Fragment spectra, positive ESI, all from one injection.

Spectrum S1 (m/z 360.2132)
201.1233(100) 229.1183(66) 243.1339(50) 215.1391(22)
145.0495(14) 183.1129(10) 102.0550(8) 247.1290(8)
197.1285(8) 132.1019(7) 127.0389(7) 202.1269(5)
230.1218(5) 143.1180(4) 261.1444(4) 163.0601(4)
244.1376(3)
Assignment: Ion C16H30N3O6+, likely [M+H]+ of C16H29N3O6; structure open. Eluted at 2.1 min.
Peak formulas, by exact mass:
- 102.0550 C4H8NO2+
- 127.0389 C6H7O3+
- 132.1019 C6H14NO2+
- 143.1180 C7H15N2O+
- 145.0495 C6H9O4+
- 183.1129 C9H15N2O2+
- 197.1285 C10H17N2O2+
- 201.1233 C9H17N2O3+
- 215.1391 C10H19N2O3+
- 229.1183 C10H17N2O4+
- 243.1339 C11H19N2O4+
- 247.1290 C10H19N2O5+
- 261.1444 C11H21N2O5+

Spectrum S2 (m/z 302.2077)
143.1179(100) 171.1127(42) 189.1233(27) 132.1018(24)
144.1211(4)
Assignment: Ion C14H28N3O4+, likely [M+H]+ of C14H27N3O4; structure open. Eluted at 2.5 min.
Ranked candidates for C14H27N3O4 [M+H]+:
- 0.07 Gly-Leu-Leu, CC(C)CC(NC(=O)C(CC(C)C)NC(=O)CN)C(=O)O
- 0.06 Gly-Leu-Ile, CCC(C)C(NC(=O)C(CC(C)C)NC(=O)CN)C(=O)O
- 0.05 CC(C)CC(N)C(=O)NCC(=O)NC(CC(C)C)C(=O)O
- 0.82 other
Peak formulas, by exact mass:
- 132.1018 C6H14NO2+
- 143.1179 C7H15N2O+
- 171.1127 C8H15N2O2+
- 189.1233 C8H17N2O3+

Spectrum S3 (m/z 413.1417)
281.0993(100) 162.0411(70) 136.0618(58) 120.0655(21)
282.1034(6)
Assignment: N6-Threonylcarbamoyladenosine, C15H20N6O8, [M+H]+, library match (level 2). SMILES OCC1OC(n2cnc3c(NC(=O)NC(C(=O)O)C(C)O)ncnc32)C(O)C1O. Eluted at 1.8 min.
Peak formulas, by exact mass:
- 120.0655 C4H10NO3+ (piece *NC(C(=O)O)C(C)O)
- 136.0618 C5H6N5+ protonated adenine
- 162.0411 C6H4N5O+
- 281.0993 C10H13N6O4+ (piece *n1cnc2c(NC(=O)NC(C(=O)O)C(C)O)ncnc21)

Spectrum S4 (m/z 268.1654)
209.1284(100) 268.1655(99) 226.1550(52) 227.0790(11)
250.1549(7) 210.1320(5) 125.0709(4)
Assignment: Ion C13H22N3O3+, likely [M+H]+ of C13H21N3O3; structure open. Eluted at 1.0 min.
Ranked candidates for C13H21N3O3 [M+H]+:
- 0.21 CC(=O)NCCCCC1NC(=O)C2CCCN2C1=O (in silico)
- 0.79 other
Peak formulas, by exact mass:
- 209.1284 C11H17N2O2+
- 226.1550 C11H20N3O2+
- 250.1549 C13H20N3O2+
- 268.1655 C13H22N3O3+ precursor

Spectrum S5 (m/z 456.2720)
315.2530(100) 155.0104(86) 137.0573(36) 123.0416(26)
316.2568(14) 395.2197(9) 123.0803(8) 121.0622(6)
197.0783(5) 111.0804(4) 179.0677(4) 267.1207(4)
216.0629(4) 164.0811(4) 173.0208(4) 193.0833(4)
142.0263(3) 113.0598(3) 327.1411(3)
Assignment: Ion formula C20H43NO8P+; adduct and structure open. Eluted at 6.4 min.
Peak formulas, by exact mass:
- 111.0804 C7H11O+
- 123.0803 C8H11O+
- 155.0104 C3H8O5P+
- 315.2530 C18H35O4+
- 395.2197 C18H36O7P+

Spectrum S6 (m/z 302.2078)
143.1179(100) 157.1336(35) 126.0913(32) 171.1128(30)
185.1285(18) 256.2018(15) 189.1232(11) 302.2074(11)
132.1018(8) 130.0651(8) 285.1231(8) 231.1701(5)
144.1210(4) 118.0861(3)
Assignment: Ion C14H28N3O4+, likely [M+H]+ of C14H27N3O4; structure open. Eluted at 1.9 min.
Peak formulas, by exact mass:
- 126.0913 C7H12NO+
- 130.0651 C9H8N+
- 132.1018 C6H14NO2+
- 143.1179 C7H15N2O+
- 157.1336 C8H17N2O+
- 171.1128 C8H15N2O2+
- 185.1285 C9H17N2O2+
- 189.1232 C8H17N2O3+
- 231.1701 C11H23N2O3+
- 256.2018 C13H26N3O2+
- 302.2074 C14H28N3O4+ precursor

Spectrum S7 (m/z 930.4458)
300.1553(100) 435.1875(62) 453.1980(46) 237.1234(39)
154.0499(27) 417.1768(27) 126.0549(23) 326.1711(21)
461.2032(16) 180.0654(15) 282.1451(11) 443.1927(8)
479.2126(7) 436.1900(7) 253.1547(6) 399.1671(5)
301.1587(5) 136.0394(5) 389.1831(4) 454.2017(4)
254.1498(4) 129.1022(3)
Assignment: Not annotated. Eluted at 3.4 min.

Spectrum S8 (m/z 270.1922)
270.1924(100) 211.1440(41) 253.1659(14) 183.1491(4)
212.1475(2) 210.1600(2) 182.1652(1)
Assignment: Ion C12H24N5O2+, likely [M+H]+ of C12H23N5O2; structure open. Class: Carboxylic acids and derivatives. Eluted at 0.9 min.
Ranked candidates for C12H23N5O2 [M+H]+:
- 0.43 cyclo(L-Leu-Arg), CC(C)CC1NC(=O)C(CCCNC(=N)N)NC1=O
- 0.04 CCC(C)C1NC(=O)C(CCCNC(=N)N)NC1=O (in silico)
- 0.53 other
Peak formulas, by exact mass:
- 183.1491 C10H19N2O+
- 210.1600 C11H20N3O+
- 211.1440 C11H19N2O2+
- 253.1659 C12H21N4O2+
- 270.1924 C12H24N5O2+ precursor

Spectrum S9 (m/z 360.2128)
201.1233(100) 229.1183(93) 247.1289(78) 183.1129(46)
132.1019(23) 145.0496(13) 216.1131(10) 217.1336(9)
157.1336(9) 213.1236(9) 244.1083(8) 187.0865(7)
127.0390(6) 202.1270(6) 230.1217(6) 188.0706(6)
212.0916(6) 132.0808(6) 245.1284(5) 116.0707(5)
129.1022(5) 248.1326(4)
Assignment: Ion C16H30N3O6+, likely [M+H]+ of C16H29N3O6; structure open. Eluted at 2.5 min.
Peak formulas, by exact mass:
- 116.0707 C5H10NO2+
- 127.0390 C6H7O3+
- 129.1022 C6H13N2O+
- 132.0808 C9H10N+
- 132.1019 C6H14NO2+
- 145.0496 C6H9O4+
- 157.1336 C8H17N2O+
- 183.1129 C9H15N2O2+
- 187.0865 C11H11N2O+
- 188.0706 C11H10NO2+
- 201.1233 C9H17N2O3+
- 212.0916 C10H14NO4+
- 213.1236 C10H17N2O3+
- 217.1336 C13H17N2O+
- 229.1183 C10H17N2O4+
- 244.1083 C13H14N3O2+
- 245.1284 C14H17N2O2+
- 247.1289 C10H19N2O5+

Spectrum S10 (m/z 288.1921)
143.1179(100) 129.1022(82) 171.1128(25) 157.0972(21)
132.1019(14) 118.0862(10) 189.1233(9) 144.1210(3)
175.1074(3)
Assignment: Ion C13H26N3O4+, likely [M+H]+ of C13H25N3O4; structure open. Eluted at 1.9 min.
Peak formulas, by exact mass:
- 118.0862 C5H12NO2+
- 129.1022 C6H13N2O+
- 132.1019 C6H14NO2+
- 143.1179 C7H15N2O+
- 157.0972 C7H13N2O2+
- 171.1128 C8H15N2O2+
- 189.1233 C8H17N2O3+

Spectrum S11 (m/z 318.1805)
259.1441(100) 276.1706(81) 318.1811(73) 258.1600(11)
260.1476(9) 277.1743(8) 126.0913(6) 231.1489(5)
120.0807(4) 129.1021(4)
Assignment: Ion C17H24N3O3+, likely [M+H]+ of C17H23N3O3; structure open. Eluted at 2.4 min.
Ranked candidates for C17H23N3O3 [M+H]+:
- 0.17 CC(=O)NCCCCC1NC(=O)C(Cc2ccccc2)NC1=O (in silico)
- 0.83 other
Peak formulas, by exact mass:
- 126.0913 C7H12NO+
- 231.1489 C14H19N2O+
- 258.1600 C15H20N3O+
- 259.1441 C15H19N2O2+
- 276.1706 C15H22N3O2+
- 318.1811 C17H24N3O3+ precursor

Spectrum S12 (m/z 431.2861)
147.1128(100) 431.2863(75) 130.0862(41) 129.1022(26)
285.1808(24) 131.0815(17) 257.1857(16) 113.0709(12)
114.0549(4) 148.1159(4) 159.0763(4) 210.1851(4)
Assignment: Ion C20H39N4O6+, likely [M+H]+ of C20H38N4O6; structure open. Eluted at 3.3 min.
Peak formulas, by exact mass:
- 113.0709 C5H9N2O+
- 114.0549 C5H8NO2+
- 129.1022 C6H13N2O+
- 130.0862 C6H12NO2+
- 131.0815 C5H11N2O2+
- 147.1128 C6H15N2O2+
- 257.1857 C13H25N2O3+
- 285.1808 C14H25N2O4+
- 431.2863 C20H39N4O6+ precursor

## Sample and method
Sample origin: Streptomyces sp.
MS platform: Q Exactive
Method: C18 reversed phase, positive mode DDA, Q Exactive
Material: culture extract
Medium: ISP-2 agar
Extract: methanol
Time: 14 days
Title: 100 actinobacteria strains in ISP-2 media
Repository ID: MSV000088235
